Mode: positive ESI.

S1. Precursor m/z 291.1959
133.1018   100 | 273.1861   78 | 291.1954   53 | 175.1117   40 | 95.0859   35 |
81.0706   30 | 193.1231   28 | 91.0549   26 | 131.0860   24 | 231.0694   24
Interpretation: Composition C18H27O3+; not identified further. RT 942 s.
Peaks: 81.0706 = C6H9+; 91.0549 = C7H7+; 95.0859 = C7H11+; 131.0860 = C10H11+; 133.1018 = C10H13+; 175.1117 = C12H15O+; 193.1231 = C12H17O2+; 273.1861 = C18H25O2+; 291.1954 = C18H27O3+ (precursor)

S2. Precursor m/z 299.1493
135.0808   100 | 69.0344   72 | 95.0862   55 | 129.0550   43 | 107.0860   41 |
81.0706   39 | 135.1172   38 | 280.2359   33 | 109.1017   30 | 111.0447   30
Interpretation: Composition C15H23O6+; not identified further. Another ion of the same compound would help confirm this. RT 932 s.
Peaks: 69.0344 = C4H5O+; 81.0706 = C6H9+; 95.0862 = C7H11+; 107.0860 = C8H11+; 109.1017 = C8H13+; 111.0447 = C6H7O2+; 129.0550 = C6H9O3+; 135.0808 = C9H11O+; 135.1172 = C10H15+

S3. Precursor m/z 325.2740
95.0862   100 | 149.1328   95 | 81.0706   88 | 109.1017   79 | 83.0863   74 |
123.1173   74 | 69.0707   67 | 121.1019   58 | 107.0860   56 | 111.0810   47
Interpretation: Composition C20H37O3+; not identified further. RT 937 s.
Peaks: 69.0707 = C5H9+; 81.0706 = C6H9+; 83.0863 = C6H11+; 95.0862 = C7H11+; 107.0860 = C8H11+; 109.1017 = C8H13+; 111.0810 = C7H11O+; 121.1019 = C9H13+; 123.1173 = C9H15+; 149.1328 = C11H17+

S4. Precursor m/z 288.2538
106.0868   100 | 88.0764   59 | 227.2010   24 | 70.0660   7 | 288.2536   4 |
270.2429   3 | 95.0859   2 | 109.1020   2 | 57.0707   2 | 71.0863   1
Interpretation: Putatively Lauryl diethanolamide (C16H33NO3, [M+H]+): CCCCCCCCCCCC(=O)N(CCO)CCO The spectrum does not place double bonds or branches. RT 940 s.
Peaks: 57.0707 = C4H9+; 70.0660 = C4H8N+; 71.0863 = C5H11+; 88.0764 = C4H10NO+; 95.0859 = C7H11+; 106.0868 = C4H12NO2+; 109.1020 = C8H13+; 227.2010 = C14H27O2+; 270.2429 = C16H32NO2+; 288.2536 = C16H34NO3+ (precursor)

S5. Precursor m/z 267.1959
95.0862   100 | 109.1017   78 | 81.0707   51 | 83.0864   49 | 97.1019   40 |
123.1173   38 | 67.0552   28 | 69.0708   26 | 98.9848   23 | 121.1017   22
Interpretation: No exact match. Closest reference: FA 18:2;O ([M+H]+ 297.2424), shifted by -30.0470 (-C2H6). Formula C16H26O3, [M+H]+. The link is tentative. RT 952 s.
Peaks: 67.0552 = C5H7+; 69.0708 = C5H9+; 81.0707 = C6H9+; 83.0864 = C6H11+; 95.0862 = C7H11+; 97.1019 = C7H13+; 109.1017 = C8H13+; 121.1017 = C9H13+; 123.1173 = C9H15+

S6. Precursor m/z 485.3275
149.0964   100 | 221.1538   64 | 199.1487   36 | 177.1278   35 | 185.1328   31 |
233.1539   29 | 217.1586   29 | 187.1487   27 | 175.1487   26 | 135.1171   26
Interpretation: Composition C30H45O5+; not identified further. RT 939 s.
Peaks: 135.1171 = C10H15+; 149.0964 = C10H13O+; 175.1487 = C13H19+; 177.1278 = C12H17O+; 185.1328 = C14H17+; 187.1487 = C14H19+; 199.1487 = C15H19+; 217.1586 = C15H21O+; 221.1538 = C14H21O2+; 233.1539 = C15H21O2+

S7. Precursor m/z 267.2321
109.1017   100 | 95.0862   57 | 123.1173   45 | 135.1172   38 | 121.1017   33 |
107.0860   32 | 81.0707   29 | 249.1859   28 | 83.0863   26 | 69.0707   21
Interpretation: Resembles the [M+H]+ spectrum of FA 18:1 (m/z 283.2632); the precursor differs by -CH4. Ion C17H31O2+, neutral C17H30O2. The link is tentative. RT 938 s.
Peaks: 69.0707 = C5H9+; 81.0707 = C6H9+; 83.0863 = C6H11+; 95.0862 = C7H11+; 107.0860 = C8H11+; 109.1017 = C8H13+; 121.1017 = C9H13+; 123.1173 = C9H15+; 135.1172 = C10H15+

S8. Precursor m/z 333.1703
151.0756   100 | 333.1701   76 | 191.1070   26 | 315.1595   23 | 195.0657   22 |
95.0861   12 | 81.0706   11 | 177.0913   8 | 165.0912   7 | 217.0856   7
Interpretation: Composition C19H25O5+; not identified further. RT 948 s.
Peaks: 81.0706 = C6H9+; 95.0861 = C7H11+; 151.0756 = C9H11O2+; 165.0912 = C10H13O2+; 177.0913 = C11H13O2+; 191.1070 = C12H15O2+; 195.0657 = C10H11O4+; 315.1595 = C19H23O4+; 333.1701 = C19H25O5+ (precursor)

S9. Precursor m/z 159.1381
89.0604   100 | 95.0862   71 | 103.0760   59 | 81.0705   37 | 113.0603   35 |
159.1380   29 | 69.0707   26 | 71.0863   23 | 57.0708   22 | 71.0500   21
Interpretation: Likely formula C9H18O2 ([M+H]+, ion C9H19O2+). RT 938 s.
Peaks: 57.0708 = C4H9+; 69.0707 = C5H9+; 71.0500 = C4H7O+; 71.0863 = C5H11+; 81.0705 = C6H9+; 95.0862 = C7H11+; 103.0760 = C5H11O2+; 159.1380 = C9H19O2+ (precursor)
Candidates for C9H18O2 [M+H]+, with the chance of each: Perlargonic acid, CCCCCCCCC(=O)O, p=15%; 7-methyloctanoic acid, CC(C)CCCCCC(=O)O, p=14%; 6-methyloctanoic acid, CCC(C)CCCCC(=O)O, p=8%; 4-Methyl-octanoic Acid, CCCCC(C)CCC(=O)O, p=7%; not listed, p=56%

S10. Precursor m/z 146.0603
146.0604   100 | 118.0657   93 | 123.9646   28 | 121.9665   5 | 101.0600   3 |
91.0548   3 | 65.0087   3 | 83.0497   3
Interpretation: Composition C9H8NO+; not identified further. RT 964 s.
Peaks: 118.0657 = C8H8N+; 146.0604 = C9H8NO+ (precursor)

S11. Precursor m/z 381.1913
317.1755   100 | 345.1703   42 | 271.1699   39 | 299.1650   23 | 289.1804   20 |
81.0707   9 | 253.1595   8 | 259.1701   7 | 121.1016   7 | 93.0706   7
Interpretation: Likely formula C20H28O7 ([M+H]+, ion C20H29O7+). RT 932 s.
Peaks: 81.0707 = C6H9+; 93.0706 = C7H9+; 121.1016 = C9H13+; 253.1595 = C18H21O+; 259.1701 = C17H23O2+; 271.1699 = C18H23O2+; 289.1804 = C18H25O3+; 299.1650 = C19H23O3+; 317.1755 = C19H25O4+; 345.1703 = C20H25O5+

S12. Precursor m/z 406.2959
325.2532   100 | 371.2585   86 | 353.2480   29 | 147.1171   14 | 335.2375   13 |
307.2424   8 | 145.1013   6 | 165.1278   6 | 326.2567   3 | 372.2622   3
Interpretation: Composition C24H40NO4+; not identified further. RT 928 s.
Peaks: 145.1013 = C11H13+; 147.1171 = C11H15+; 165.1278 = C11H17O+; 307.2424 = C23H31+; 325.2532 = C23H33O+; 335.2375 = C24H31O+; 353.2480 = C24H33O2+; 371.2585 = C24H35O3+

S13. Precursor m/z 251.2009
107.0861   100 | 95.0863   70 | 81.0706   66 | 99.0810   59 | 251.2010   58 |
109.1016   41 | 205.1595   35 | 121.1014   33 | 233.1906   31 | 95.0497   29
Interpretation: Composition C16H27O2+; not identified further. RT 923 s.
Peaks: 81.0706 = C6H9+; 95.0497 = C6H7O+; 95.0863 = C7H11+; 99.0810 = C6H11O+; 107.0861 = C8H11+; 109.1016 = C8H13+; 121.1014 = C9H13+; 205.1595 = C14H21O+; 233.1906 = C16H25O+; 251.2010 = C16H27O2+ (precursor)

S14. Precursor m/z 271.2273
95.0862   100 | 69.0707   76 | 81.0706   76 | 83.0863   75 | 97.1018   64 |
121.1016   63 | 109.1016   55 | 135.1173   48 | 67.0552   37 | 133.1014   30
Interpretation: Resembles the [M+H]+ spectrum of FA 18:2;O (m/z 297.2424); the precursor differs by -C2H2. Likely C16H30O3, observed as [M+H]+. Most simply C2H2 fewer, position undetermined. Treat the relationship as a lead only. RT 961 s.
Peaks: 67.0552 = C5H7+; 69.0707 = C5H9+; 81.0706 = C6H9+; 83.0863 = C6H11+; 95.0862 = C7H11+; 97.1018 = C7H13+; 109.1016 = C8H13+; 121.1016 = C9H13+; 133.1014 = C10H13+; 135.1173 = C10H15+

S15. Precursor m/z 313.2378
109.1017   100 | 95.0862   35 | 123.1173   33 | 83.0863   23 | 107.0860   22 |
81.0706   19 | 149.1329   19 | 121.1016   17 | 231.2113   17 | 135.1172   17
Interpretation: Level 3: related to FA 18:2;O, with +O (+15.9949 Da). So [M+H]+ of C18H32O4. The link is tentative. RT 938 s.
Peaks: 81.0706 = C6H9+; 83.0863 = C6H11+; 95.0862 = C7H11+; 107.0860 = C8H11+; 109.1017 = C8H13+; 121.1016 = C9H13+; 123.1173 = C9H15+; 135.1172 = C10H15+; 149.1329 = C11H17+

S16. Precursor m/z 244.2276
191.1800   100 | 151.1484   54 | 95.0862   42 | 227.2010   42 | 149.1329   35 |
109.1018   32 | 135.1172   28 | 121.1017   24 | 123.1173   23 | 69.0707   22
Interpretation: Composition C14H30NO2+; not identified further. RT 954 s.
Peaks: 69.0707 = C5H9+; 95.0862 = C7H11+; 109.1018 = C8H13+; 121.1017 = C9H13+; 123.1173 = C9H15+; 149.1329 = C11H17+; 151.1484 = C11H19+; 191.1800 = C14H23+; 227.2010 = C14H27O2+

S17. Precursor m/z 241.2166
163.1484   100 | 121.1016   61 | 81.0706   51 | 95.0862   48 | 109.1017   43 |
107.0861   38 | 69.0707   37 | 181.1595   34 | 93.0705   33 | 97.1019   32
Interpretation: Likely formula C15H28O2 ([M+H]+, ion C15H29O2+). RT 952 s.
Peaks: 69.0707 = C5H9+; 81.0706 = C6H9+; 93.0705 = C7H9+; 95.0862 = C7H11+; 97.1019 = C7H13+; 107.0861 = C8H11+; 109.1017 = C8H13+; 121.1016 = C9H13+; 163.1484 = C12H19+; 181.1595 = C12H21O+

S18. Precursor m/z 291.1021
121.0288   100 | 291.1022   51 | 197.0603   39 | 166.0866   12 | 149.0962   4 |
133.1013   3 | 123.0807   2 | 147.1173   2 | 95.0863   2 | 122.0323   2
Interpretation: Composition C19H15O3+; not identified further. RT 959 s.
Peaks: 121.0288 = C7H5O2+; 197.0603 = C13H9O2+; 291.1022 = C19H15O3+ (precursor)

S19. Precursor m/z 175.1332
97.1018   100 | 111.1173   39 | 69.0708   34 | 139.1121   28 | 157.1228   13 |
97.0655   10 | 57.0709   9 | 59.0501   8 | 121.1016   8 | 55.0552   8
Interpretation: Likely formula C9H18O3 ([M+H]+, ion C9H19O3+). RT 954 s.
Peaks: 55.0552 = C4H7+; 57.0709 = C4H9+; 59.0501 = C3H7O+; 69.0708 = C5H9+; 97.0655 = C6H9O+; 97.1018 = C7H13+; 111.1173 = C8H15+; 121.1016 = C9H13+; 139.1121 = C9H15O+; 157.1228 = C9H17O2+
Candidates for C9H18O3 [M+H]+, with the chance of each: Nonanoic acid, 3-hydroxy-, (S)-, CCCCCCC(O)CC(=O)O, p=6%; 3-hydroxy-4-methyloctanoic acid, CCCCC(C)C(O)CC(=O)O, p=5%; not listed, p=89%

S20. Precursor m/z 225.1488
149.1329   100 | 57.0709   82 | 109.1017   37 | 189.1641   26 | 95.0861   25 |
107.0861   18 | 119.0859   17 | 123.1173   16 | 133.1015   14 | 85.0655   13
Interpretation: Composition C13H21O3+; not identified further. RT 932 s.
Peaks: 57.0709 = C4H9+; 85.0655 = C5H9O+; 95.0861 = C7H11+; 107.0861 = C8H11+; 109.1017 = C8H13+; 119.0859 = C9H11+; 123.1173 = C9H15+; 133.1015 = C10H13+; 149.1329 = C11H17+

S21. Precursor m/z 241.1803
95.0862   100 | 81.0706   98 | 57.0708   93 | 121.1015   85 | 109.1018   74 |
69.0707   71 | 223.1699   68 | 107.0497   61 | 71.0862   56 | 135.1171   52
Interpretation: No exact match. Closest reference: 8-hydroxy-8-(3-octyloxiran-2-yl)octanoic acid, CCCCCCCCC1OC1C(O)CCCCCCC(=O)O ([M+H-H2O]+ 297.2424), shifted by -56.0626 (-C4H8). Ion formula C14H25O3+. The scaffold is a hypothesis. RT 936 s.
Peaks: 57.0708 = C4H9+; 69.0707 = C5H9+; 71.0862 = C5H11+; 81.0706 = C6H9+; 95.0862 = C7H11+; 107.0497 = C7H7O+; 109.1018 = C8H13+; 121.1015 = C9H13+; 135.1171 = C10H15+; 223.1699 = C14H23O2+

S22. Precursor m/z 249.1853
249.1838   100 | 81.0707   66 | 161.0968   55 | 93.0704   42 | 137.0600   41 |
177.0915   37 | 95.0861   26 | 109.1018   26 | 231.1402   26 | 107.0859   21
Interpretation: Unknown. RT 951 s.

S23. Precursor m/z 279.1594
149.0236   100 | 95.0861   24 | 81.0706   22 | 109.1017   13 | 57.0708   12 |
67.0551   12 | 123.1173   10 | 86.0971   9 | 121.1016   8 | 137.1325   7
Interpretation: Formula C16H22O4, ion [M+H]+. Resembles Dibutyl phthalate (CCCCOC(=O)c1ccccc1C(=O)OCCCC) but not peak for peak; possibly an isomer. RT 939 s.
Peaks: 67.0551 = C5H7+; 81.0706 = C6H9+; 95.0861 = C7H11+; 109.1017 = C8H13+; 121.1016 = C9H13+; 123.1173 = C9H15+; 137.1325 = C10H17+; 149.0236 = C8H5O3+

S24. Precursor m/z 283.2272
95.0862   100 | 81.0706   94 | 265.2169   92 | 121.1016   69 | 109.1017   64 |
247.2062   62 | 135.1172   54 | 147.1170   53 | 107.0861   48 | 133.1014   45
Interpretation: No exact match. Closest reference: FA 18:2;O3 ([M+H-H2O]+ 311.2217), shifted by -27.9949 (-CO). That gives C17H31O3+. The scaffold is a hypothesis. RT 935 s.
Peaks: 81.0706 = C6H9+; 95.0862 = C7H11+; 107.0861 = C8H11+; 109.1017 = C8H13+; 121.1016 = C9H13+; 133.1014 = C10H13+; 135.1172 = C10H15+; 147.1170 = C11H15+; 247.2062 = C17H27O+; 265.2169 = C17H29O2+

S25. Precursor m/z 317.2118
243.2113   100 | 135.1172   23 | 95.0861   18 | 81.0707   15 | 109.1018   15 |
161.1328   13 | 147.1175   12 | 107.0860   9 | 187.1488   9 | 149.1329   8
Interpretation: Composition C20H29O3+; not identified further. RT 924 s.
Peaks: 81.0707 = C6H9+; 95.0861 = C7H11+; 107.0860 = C8H11+; 109.1018 = C8H13+; 135.1172 = C10H15+; 147.1175 = C11H15+; 149.1329 = C11H17+; 161.1328 = C12H17+; 187.1488 = C14H19+; 243.2113 = C18H27+

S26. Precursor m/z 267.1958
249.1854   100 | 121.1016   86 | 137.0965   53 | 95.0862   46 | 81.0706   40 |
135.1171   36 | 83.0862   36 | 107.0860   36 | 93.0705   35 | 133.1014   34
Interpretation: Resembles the [M+H-2H2O]+ spectrum of FA 18:2;O3 (m/z 293.2111); the precursor differs by -C2H2. That gives C16H27O3+. The scaffold is a hypothesis. RT 929 s.
Peaks: 81.0706 = C6H9+; 83.0862 = C6H11+; 93.0705 = C7H9+; 95.0862 = C7H11+; 107.0860 = C8H11+; 121.1016 = C9H13+; 133.1014 = C10H13+; 135.1171 = C10H15+; 137.0965 = C9H13O+; 249.1854 = C16H25O2+

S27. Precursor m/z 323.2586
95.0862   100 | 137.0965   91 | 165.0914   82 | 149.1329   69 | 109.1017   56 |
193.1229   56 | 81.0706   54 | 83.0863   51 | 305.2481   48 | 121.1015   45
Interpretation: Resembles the [M+H]+ spectrum of FA 20:4 (m/z 305.2475); the precursor differs by +H2O. That gives C20H35O3+. The link is tentative. RT 924 s.
Peaks: 81.0706 = C6H9+; 83.0863 = C6H11+; 95.0862 = C7H11+; 109.1017 = C8H13+; 121.1015 = C9H13+; 137.0965 = C9H13O+; 149.1329 = C11H17+; 165.0914 = C10H13O2+; 193.1229 = C12H17O2+; 305.2481 = C20H33O2+

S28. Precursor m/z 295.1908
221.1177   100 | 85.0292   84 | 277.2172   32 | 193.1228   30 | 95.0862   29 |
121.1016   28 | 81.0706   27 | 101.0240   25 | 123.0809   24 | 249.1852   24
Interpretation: Composition C17H27O4+; not identified further. RT 933 s.
Peaks: 81.0706 = C6H9+; 85.0292 = C4H5O2+; 95.0862 = C7H11+; 101.0240 = C4H5O3+; 121.1016 = C9H13+; 123.0809 = C8H11O+; 193.1228 = C12H17O2+; 221.1177 = C13H17O3+; 249.1852 = C16H25O2+

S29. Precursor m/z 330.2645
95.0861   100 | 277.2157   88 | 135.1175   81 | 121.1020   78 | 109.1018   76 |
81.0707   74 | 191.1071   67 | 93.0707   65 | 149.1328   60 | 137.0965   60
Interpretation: Likely formula C18H32O4 ([M+NH4]+, ion C18H36NO4+). RT 927 s.
Peaks: 81.0707 = C6H9+; 93.0707 = C7H9+; 95.0861 = C7H11+; 109.1018 = C8H13+; 121.1020 = C9H13+; 135.1175 = C10H15+; 137.0965 = C9H13O+; 149.1328 = C11H17+

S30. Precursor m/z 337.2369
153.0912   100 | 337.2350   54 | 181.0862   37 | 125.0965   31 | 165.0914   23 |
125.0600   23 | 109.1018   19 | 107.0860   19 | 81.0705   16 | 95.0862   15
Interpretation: Not annotated. RT 935 s.

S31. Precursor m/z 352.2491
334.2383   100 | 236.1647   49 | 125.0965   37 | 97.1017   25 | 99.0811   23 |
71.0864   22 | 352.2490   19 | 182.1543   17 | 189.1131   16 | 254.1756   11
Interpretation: Composition C20H34NO4+; not identified further. Class: Fatty Acyls. RT 969 s.
Peaks: 71.0864 = C5H11+; 97.1017 = C7H13+; 99.0811 = C6H11O+; 125.0965 = C8H13O+; 182.1543 = C11H20NO+; 189.1131 = C9H17O4+; 236.1647 = C14H22NO2+; 254.1756 = C14H24NO3+; 334.2383 = C20H32NO3+; 352.2490 = C20H34NO4+ (precursor)

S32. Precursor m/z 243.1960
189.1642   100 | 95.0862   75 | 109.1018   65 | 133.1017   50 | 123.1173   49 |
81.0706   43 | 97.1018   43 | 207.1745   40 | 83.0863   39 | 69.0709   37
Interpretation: Composition C14H27O3+; not identified further. RT 924 s.
Peaks: 69.0709 = C5H9+; 81.0706 = C6H9+; 83.0863 = C6H11+; 95.0862 = C7H11+; 97.1018 = C7H13+; 109.1018 = C8H13+; 123.1173 = C9H15+; 133.1017 = C10H13+; 189.1642 = C14H21+; 207.1745 = C14H23O+

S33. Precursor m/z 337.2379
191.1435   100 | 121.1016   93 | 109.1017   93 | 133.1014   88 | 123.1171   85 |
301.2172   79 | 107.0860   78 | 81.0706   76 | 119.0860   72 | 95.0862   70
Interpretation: No confident match or formula. RT 951 s.

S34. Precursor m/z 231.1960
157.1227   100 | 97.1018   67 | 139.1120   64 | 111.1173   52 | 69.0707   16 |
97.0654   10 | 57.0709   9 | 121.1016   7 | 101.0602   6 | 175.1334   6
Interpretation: Likely formula C13H26O3 ([M+H]+, ion C13H27O3+). RT 954 s.
Peaks: 57.0709 = C4H9+; 69.0707 = C5H9+; 97.0654 = C6H9O+; 97.1018 = C7H13+; 101.0602 = C5H9O2+; 111.1173 = C8H15+; 121.1016 = C9H13+; 157.1227 = C9H17O2+; 175.1334 = C9H19O3+

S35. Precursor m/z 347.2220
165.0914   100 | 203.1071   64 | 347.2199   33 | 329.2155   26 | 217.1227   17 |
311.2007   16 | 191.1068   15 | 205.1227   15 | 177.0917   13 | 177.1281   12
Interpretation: Likely formula C21H30O4 ([M+H]+, ion C21H31O4+). RT 930 s.
Peaks: 165.0914 = C10H13O2+; 177.0917 = C11H13O2+; 177.1281 = C12H17O+; 191.1068 = C12H15O2+; 203.1071 = C13H15O2+; 205.1227 = C13H17O2+; 217.1227 = C14H17O2+; 311.2007 = C21H27O2+; 347.2199 = C21H31O4+ (precursor)
Candidates for C21H30O4 [M+H]+, with the chance of each: Cc1c(C)c2c(c(C)c1O)C=CC(C)(CCCC(C)CCC(=O)O)O2 (in silico), p=13%; not listed, p=87%

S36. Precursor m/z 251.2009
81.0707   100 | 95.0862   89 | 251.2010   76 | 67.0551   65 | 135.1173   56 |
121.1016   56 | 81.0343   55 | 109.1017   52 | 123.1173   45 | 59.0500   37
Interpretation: Composition C16H27O2+; not identified further. Class: Fatty Acyls. RT 963 s.
Peaks: 59.0500 = C3H7O+; 67.0551 = C5H7+; 81.0343 = C5H5O+; 81.0707 = C6H9+; 95.0862 = C7H11+; 109.1017 = C8H13+; 121.1016 = C9H13+; 123.1173 = C9H15+; 135.1173 = C10H15+; 251.2010 = C16H27O2+ (precursor)

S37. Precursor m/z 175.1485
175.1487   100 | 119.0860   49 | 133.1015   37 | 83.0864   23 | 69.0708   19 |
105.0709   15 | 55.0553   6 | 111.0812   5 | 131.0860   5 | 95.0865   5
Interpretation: Composition C13H19+; not identified further. RT 950 s.
Peaks: 55.0553 = C4H7+; 69.0708 = C5H9+; 83.0864 = C6H11+; 95.0865 = C7H11+; 105.0709 = C8H9+; 119.0860 = C9H11+; 131.0860 = C10H11+; 133.1015 = C10H13+; 175.1487 = C13H19+ (precursor)

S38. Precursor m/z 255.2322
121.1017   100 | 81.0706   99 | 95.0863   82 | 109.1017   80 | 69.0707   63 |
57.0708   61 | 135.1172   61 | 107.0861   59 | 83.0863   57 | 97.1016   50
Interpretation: Composition C16H31O2+; not identified further. RT 958 s.
Peaks: 57.0708 = C4H9+; 69.0707 = C5H9+; 81.0706 = C6H9+; 83.0863 = C6H11+; 95.0863 = C7H11+; 97.1016 = C7H13+; 107.0861 = C8H11+; 109.1017 = C8H13+; 121.1017 = C9H13+; 135.1172 = C10H15+

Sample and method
Sample origin: Mus musculus
Mass spectrometer: Q-Exactive
Study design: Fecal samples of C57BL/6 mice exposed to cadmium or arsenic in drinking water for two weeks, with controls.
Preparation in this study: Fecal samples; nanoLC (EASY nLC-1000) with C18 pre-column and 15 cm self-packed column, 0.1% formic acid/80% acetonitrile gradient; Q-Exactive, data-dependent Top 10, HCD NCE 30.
Material: feces
Time: 2 weeks exposure
Strain: C57BL/6
Method: nanoLC Q-Exactive positive DDA
Medium: drinking water
Study: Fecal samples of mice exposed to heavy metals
